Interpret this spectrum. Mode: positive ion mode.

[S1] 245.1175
1) m/z 55.0547 | abundance 25 | ion C4H7+
2) m/z 57.0340 | abundance 19 | ion C3H5O+
3) m/z 67.0549 | abundance 9 | ion C5H7+
4) m/z 69.0339 | abundance 5 | ion C4H5O+
5) m/z 69.0703 | abundance 5 | ion C5H9+
6) m/z 79.0544 | abundance 6 | ion C6H7+
7) m/z 81.0698 | abundance 10 | ion C6H9+
8) m/z 83.0856 | abundance 29 | ion C6H11+
9) m/z 97.1014 | abundance 98 | ion C7H13+
10) m/z 107.0856 | abundance 24 | ion C8H11+
11) m/z 125.0962 | abundance 100 | ion C8H13O+
12) m/z 129.0701 | abundance 4 | ion C10H9+
13) m/z 135.0807 | abundance 11 | ion C9H11O+
14) m/z 143.0854 | abundance 4 | ion C11H11+
15) m/z 143.1069 | abundance 4
16) m/z 153.0912 | abundance 5 | ion C9H13O2+ loss of C6H4O
17) m/z 157.1013 | abundance 6 | ion C12H13+ loss of C3H4O3
18) m/z 171.0807 | abundance 5 | ion C12H11O+ loss of C3H6O2
19) m/z 171.1016 | abundance 20
20) m/z 189.1123 | abundance 71
21) m/z 199.1124 | abundance 4 | ion C14H15O+ loss of CH2O2
22) m/z 245.1166 | abundance 26 | ion precursor
Assignment: The ion is C15H17O3+. RT = 3.1 min.
Chance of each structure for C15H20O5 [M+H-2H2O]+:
25% 9-(4-hydroxyphenoxy)-9-oxononanoic acid, O=C(O)CCCCCCCC(=O)Oc1ccc(O)cc1
75% not listed

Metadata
Sample origin: Mus musculus
Instrument: Q Exactive
Preparation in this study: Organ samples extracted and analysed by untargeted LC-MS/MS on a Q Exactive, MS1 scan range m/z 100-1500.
Sample metadata: sex: female; material: heart
Title: ABX 3D Mouse Plates 22-28
